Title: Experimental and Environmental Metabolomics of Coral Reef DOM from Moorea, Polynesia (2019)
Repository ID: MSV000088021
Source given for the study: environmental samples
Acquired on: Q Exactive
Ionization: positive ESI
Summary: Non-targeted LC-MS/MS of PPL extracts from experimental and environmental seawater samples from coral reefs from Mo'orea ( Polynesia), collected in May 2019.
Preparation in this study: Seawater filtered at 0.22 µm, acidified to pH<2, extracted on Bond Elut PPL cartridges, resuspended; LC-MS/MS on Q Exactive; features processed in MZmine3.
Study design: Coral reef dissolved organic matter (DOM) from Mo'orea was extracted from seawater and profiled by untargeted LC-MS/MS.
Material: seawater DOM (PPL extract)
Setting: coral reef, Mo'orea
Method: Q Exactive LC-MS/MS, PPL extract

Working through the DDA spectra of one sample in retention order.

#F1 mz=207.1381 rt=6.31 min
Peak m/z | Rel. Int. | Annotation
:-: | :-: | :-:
81.0702 | 29 | 
91.0542 | 37 | 
93.0699 | 43 | C7H9+ (C6H10O2 lost)
95.0492 | 38 | 
95.0856 | 29 | 
99.0441 | 58 | C5H7O2+ (C8H12 lost)
105.0700 | 98 | C8H9+ (C5H10O2 lost)
107.0856 | 101 | C8H11+ (C5H8O2 lost)
109.0649 | 61 | C7H9O+ (C6H10O lost)
119.0856 | 127 | C9H11+ (C4H8O2 lost)
121.0649 | 74 | C8H9O+ (C5H10O lost)
121.1012 | 87 | 
123.0805 | 63 | 
123.1169 | 28 | 
131.0856 | 44 | C10H11+ (C3H8O2 lost)
133.1013 | 255 | 
135.0805 | 94 | C9H11O+ (C4H8O lost)
137.0963 | 76 | C9H13O+ (C4H6O lost)
143.0857 | 108 | C11H11+ (C2H8O2 lost)
145.1013 | 49 | C11H13+ (C2H6O2 lost)
147.0805 | 156 | C10H11O+ (C3H8O lost)
147.1170 | 115 | C11H15+ (C2H4O2 lost)
149.0962 | 580 | C10H13O+ (C3H6O lost)
156.0936 | 57 | 
160.0883 | 87 | 
161.0962 | 899 | C11H13O+ (C2H6O lost)
161.1324 | 110 | C12H17+ (CH2O2 lost)
165.0911 | 67 | C10H13O2+ (C3H6 lost)
165.1274 | 102 | C11H17O+ (C2H2O lost)
171.1169 | 141 | C13H15+ (2 H2O lost)
174.1040 | 149 | C12H14O+•
179.0639 | 94 | 
179.1067 | 414 | C11H15O2+ (C2H4 lost)
189.0914 | 82 | 
189.1275 | 999 | C13H17O+ (H2O lost)
207.1378 | 328 | precursor
Result: Composition C13H19O2+; not identified further.

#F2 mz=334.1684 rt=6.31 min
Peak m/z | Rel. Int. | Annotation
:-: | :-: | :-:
81.0701 | 56 | C6H9+
83.0493 | 134 | C5H7O+
93.0699 | 68 | C7H9+
95.0492 | 96 | C6H7O+
95.0855 | 70 | C7H11+
97.0649 | 41 | C6H9O+
99.0442 | 56 | C5H7O2+
105.0697 | 44 | C8H9+
107.0857 | 60 | C8H11+
109.0649 | 140 | C7H9O+
109.1012 | 56 | C8H13+
119.0854 | 53 | C9H11+
121.0648 | 42 | C8H9O+
121.1013 | 42 | 
123.0805 | 67 | 
130.1592 | 42 | 
133.1011 | 59 | 
135.1015 | 73 | C6H15O3+ (C9H13NO2S lost)
137.0960 | 61 | C9H13O+ (C6H15NO4S lost)
141.0913 | 40 | 
145.1010 | 43 | C11H13+ (C4H15NO5S lost)
146.0813 | 78 | 
147.0805 | 62 | C10H11O+ (C5H17NO4S lost)
149.0962 | 58 | C10H13O+ (C5H15NO4S lost)
165.0911 | 170 | C10H13O2+ (C5H15NO3S lost)
183.1016 | 290 | C10H15O3+ (C5H13NO2S lost)
189.1641 | 42 | C14H21+ (CH7NO5S lost)
205.0684 | 63 | C12H13OS+ (C3H15NO4 lost)
263.1058 | 49 | 
271.1360 | 164 | C14H23O3S+ (CH5NO2 lost)
281.0932 | 43 | 
281.1205 | 232 | C15H21O3S+ (2 H2O + NH3 lost)
299.1054 | 49 | 
299.1314 | 999 | C15H23O4S+ (H2O + NH3 lost)
317.1424 | 345 | C15H25O5S+ (NH3 lost)
334.1678 | 202 | precursor
Result: Likely formula C15H24O5S ([M+NH4]+, ion C15H28NO5S+).

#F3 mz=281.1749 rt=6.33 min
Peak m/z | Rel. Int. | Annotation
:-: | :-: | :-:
93.0699 | 332 | C7H9+ (C9H16O4 lost)
95.0492 | 256 | C6H7O+ (C10H18O3 lost)
95.0855 | 339 | C7H11+ (C9H14O4 lost)
99.0441 | 329 | C5H7O2+ (C11H18O2 lost)
107.0856 | 591 | C8H11+ (C8H14O4 lost)
109.0649 | 773 | C7H9O+ (C9H16O3 lost)
109.1013 | 287 | C8H13+ (C8H12O4 lost)
119.0856 | 291 | C9H11+ (C7H14O4 lost)
121.1012 | 478 | 
123.0805 | 246 | 
133.1012 | 337 | 
135.0804 | 277 | C9H11O+ (C7H14O3 lost)
135.1168 | 286 | C10H15+ (C6H10O4 lost)
145.1012 | 361 | C11H13+ (C5H12O4 lost)
149.0962 | 567 | C10H13O+ (C6H12O3 lost)
151.0755 | 745 | C9H11O2+ (C7H14O2 lost)
153.0911 | 244 | C9H13O2+ (C7H12O2 lost)
159.1169 | 417 | C12H15+ (C4H10O4 lost)
161.0963 | 304 | C11H13O+ (C5H12O3 lost)
163.1118 | 274 | C11H15O+ (C5H10O3 lost)
165.0911 | 246 | C10H13O2+ (C6H12O2 lost)
175.1118 | 384 | C12H15O+ (C4H10O3 lost)
177.1272 | 353 | C12H17O+ (C4H8O3 lost)
179.1067 | 663 | C11H15O2+ (C5H10O2 lost)
187.1118 | 300 | C13H15O+ (C3H10O3 lost)
203.1066 | 294 | C13H15O2+ (C3H10O2 lost)
203.1433 | 308 | C14H19O+ (C2H6O3 lost)
205.1225 | 667 | C13H17O2+ (C3H8O2 lost)
217.1588 | 784 | C15H21O+ (CH2O2 + H2O lost)
221.1174 | 248 | C13H17O3+ (C3H8O lost)
235.1690 | 413 | C15H23O2+ (CH2O2 lost)
245.1174 | 275 | 
245.1538 | 780 | C16H21O2+ (2 H2O lost)
263.1284 | 340 | 
263.1644 | 999 | C16H23O3+ (H2O lost)
281.1749 | 237 | precursor
Result: Likely formula C16H24O4 ([M+H]+, ion C16H25O4+).

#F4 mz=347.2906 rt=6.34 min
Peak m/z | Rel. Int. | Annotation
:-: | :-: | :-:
81.0701 | 29 | 
85.0650 | 14 | 
93.0700 | 23 | 
95.0492 | 20 | 
95.0857 | 21 | 
98.0965 | 97 | C6H12N+
99.0441 | 23 | 
107.0855 | 24 | 
109.0650 | 23 | 
109.1013 | 15 | 
114.0915 | 23 | 
116.1071 | 42 | C6H14NO+
119.0859 | 18 | 
121.1015 | 16 | 
123.0804 | 21 | 
133.1017 | 18 | 
135.0804 | 19 | 
145.1014 | 19 | 
147.0805 | 15 | 
149.0961 | 17 | 
156.1385 | 180 | C9H18NO+ (C9H21NO3 lost)
157.1011 | 17 | 
159.1174 | 15 | 
161.0965 | 16 | 
165.0912 | 16 | 
171.1163 | 15 | 
174.1490 | 999 | C9H20NO2+ (C9H19NO2 lost)
175.1115 | 14 | 
177.0919 | 19 | 
214.1803 | 577 | C12H24NO2+ (C6H15NO2 lost)
283.1696 | 17 | 
301.1810 | 14 | 
311.1648 | 20 | 
329.1388 | 22 | 
329.1757 | 37 | 
347.2908 | 182 | precursor
Result: Composition C18H39N2O4+; not identified further.

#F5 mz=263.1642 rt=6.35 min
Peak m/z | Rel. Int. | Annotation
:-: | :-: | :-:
79.0545 | 45 | C6H7+ (C10H16O3 lost)
81.0701 | 40 | C6H9+ (C10H14O3 lost)
85.0650 | 43 | C5H9O+ (C11H14O2 lost)
89.0598 | 71 | 
97.1013 | 105 | C7H13+ (C9H10O3 lost)
99.0441 | 55 | C5H7O2+ (C11H16O lost)
103.0754 | 115 | C5H11O2+ (C11H12O lost)
105.0701 | 41 | C8H9+ (C8H14O3 lost)
107.0856 | 77 | C8H11+ (C8H12O3 lost)
109.0649 | 46 | C7H9O+ (C9H14O2 lost)
119.0856 | 47 | C9H11+ (C7H12O3 lost)
121.0860 | 198 | 
121.1002 | 46 | 
123.0805 | 50 | 
125.0962 | 86 | C8H13O+ (C8H10O2 lost)
133.1013 | 45 | 
145.1013 | 70 | C11H13+ (C5H10O3 lost)
149.0963 | 42 | C10H13O+ (C6H10O2 lost)
157.1012 | 51 | C12H13+ (C4H10O3 lost)
159.1169 | 53 | C12H15+ (C4H8O3 lost)
161.0963 | 56 | C11H13O+ (C5H10O2 lost)
163.1118 | 50 | C11H15O+ (C5H8O2 lost)
175.1119 | 118 | C12H15O+ (C4H8O2 lost)
187.1129 | 79 | C13H15O+ (C3H8O2 lost)
187.1329 | 999 | C10H19O3+ (C6H4 lost)
199.1116 | 44 | C14H15O+ (C2H8O2 lost)
203.1069 | 63 | C13H15O2+ (C3H8O lost)
203.1433 | 182 | C14H19O+ (C2H4O2 lost)
205.1224 | 61 | C13H17O2+ (C3H6O lost)
217.1227 | 118 | C14H17O2+ (C2H6O lost)
217.1583 | 73 | C15H21O+ (CH2O2 lost)
221.1534 | 49 | C14H21O2+ (C2H2O lost)
227.1431 | 54 | C16H19O+ (2 H2O lost)
245.1175 | 63 | 
245.1538 | 152 | C16H21O2+ (H2O lost)
263.1646 | 173 | precursor
Result: Composition C16H23O3+; not identified further. Co-elutes with F3, which gives this ion as a fragment: possibly formed in the source.

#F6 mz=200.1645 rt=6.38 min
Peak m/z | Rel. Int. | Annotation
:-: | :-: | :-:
79.0544 | 61 | C6H7+ (C5H15NO2 lost)
81.0701 | 961 | C6H9+ (C5H13NO2 lost)
83.0493 | 28 | 
83.0857 | 62 | C6H11+ (C5H11NO2 lost)
85.0649 | 474 | C5H9O+ (C6H13NO lost)
91.0543 | 94 | C7H7+ (C4H15NO2 lost)
93.0699 | 61 | C7H9+ (C4H13NO2 lost)
95.0492 | 13 | 
95.0856 | 999 | C7H11+ (C4H11NO2 lost)
97.0649 | 84 | C6H9O+ (C5H13NO lost)
97.1012 | 25 | 
99.0805 | 87 | C6H11O+ (C5H11NO lost)
100.0757 | 13 | 
105.0699 | 125 | C8H9+ (C3H13NO2 lost)
107.0856 | 67 | C8H11+ (C3H11NO2 lost)
109.0648 | 20 | 
109.1013 | 19 | 
119.0856 | 140 | C9H11+ (C2H11NO2 lost)
121.1012 | 124 | 
123.0806 | 40 | 
123.1169 | 161 | C9H15+ (C2H7NO2 lost)
127.0753 | 22 | 
128.9509 | 16 | 
135.1166 | 29 | 
137.0962 | 13 | 
137.1325 | 99 | C10H17+ (CH5NO2 lost)
141.0913 | 12 | 
142.1591 | 18 | 
147.1169 | 531 | C11H15+ (2 H2O + NH3 lost)
153.1274 | 21 | 
165.0911 | 23 | 
165.1275 | 392 | C11H17O+ (H2O + NH3 lost)
182.1537 | 25 | 
183.1031 | 15 | 
183.1381 | 209 | C11H19O2+ (NH3 lost)
200.1645 | 92 | precursor
Result: Composition C11H22NO2+; not identified further.

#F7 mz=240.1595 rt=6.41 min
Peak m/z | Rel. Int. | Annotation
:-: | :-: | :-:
79.0545 | 42 | C6H7+ (C7H15NO3 lost)
81.0701 | 54 | C6H9+ (C7H13NO3 lost)
96.0808 | 999 | C6H10N+ (C7H12O3 lost)
98.0965 | 24 | 
109.0649 | 109 | C7H9O+ (C6H13NO2 lost)
112.0757 | 13 | 
114.0914 | 243 | C6H12NO+ (C7H10O2 lost)
126.0914 | 33 | 
163.0754 | 112 | C10H11O2+ (C3H11NO lost)
194.1540 | 18 | 
204.1378 | 38 | 
205.1225 | 111 | C13H17O2+ (H2O + NH3 lost)
212.1647 | 11 | 
222.1490 | 832 | C13H20NO2+ (H2O lost)
240.1590 | 106 | precursor
Result: Composition C13H22NO3+; not identified further.

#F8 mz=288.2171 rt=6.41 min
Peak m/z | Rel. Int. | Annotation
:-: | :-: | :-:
81.0701 | 142 | C6H9+
85.0285 | 184 | C4H5O2+
93.0699 | 103 | C7H9+ (C8H21NO4 lost)
95.0492 | 168 | C6H7O+ (C9H23NO3 lost)
95.0856 | 120 | C7H11+ (C8H19NO4 lost)
97.0649 | 120 | C6H9O+ (C9H21NO3 lost)
99.0441 | 125 | C5H7O2+ (C10H23NO2 lost)
107.0857 | 103 | C8H11+ (C7H19NO4 lost)
109.1012 | 177 | C8H13+ (C7H17NO4 lost)
111.0807 | 106 | C7H11O+ (C8H19NO3 lost)
113.0599 | 105 | C6H9O2+ (C9H21NO2 lost)
121.1013 | 157 | 
125.0961 | 99 | C8H13O+ (C7H17NO3 lost)
127.0755 | 101 | C7H11O2+ (C8H19NO2 lost)
133.1013 | 249 | 
137.0962 | 91 | C9H13O+ (C6H17NO3 lost)
139.1118 | 431 | C9H15O+ (C6H15NO3 lost)
147.1171 | 112 | C11H15+ (C4H15NO4 lost)
153.0912 | 153 | C9H13O2+ (C6H17NO2 lost)
155.1066 | 101 | C9H15O2+ (C6H15NO2 lost)
156.1385 | 275 | C9H18NO+ (C6H12O3 lost)
157.1224 | 121 | C9H17O2+ (C6H13NO2 lost)
173.1165 | 91 | C9H17O3+ (C6H13NO lost)
174.1490 | 999 | C9H20NO2+ (C6H10O2 lost)
179.1069 | 114 | 
189.1637 | 159 | C14H21+ (CH9NO4 lost)
193.1228 | 107 | C12H17O2+ (C3H13NO2 lost)
195.1021 | 128 | 
221.1175 | 320 | 
235.1338 | 125 | 
235.1695 | 308 | C15H23O2+ (2 H2O + NH3 lost)
239.1280 | 468 | 
253.1061 | 143 | 
253.1424 | 157 | 
253.1787 | 362 | 
288.2174 | 390 | precursor
Result: Composition C15H30NO4+; not identified further.
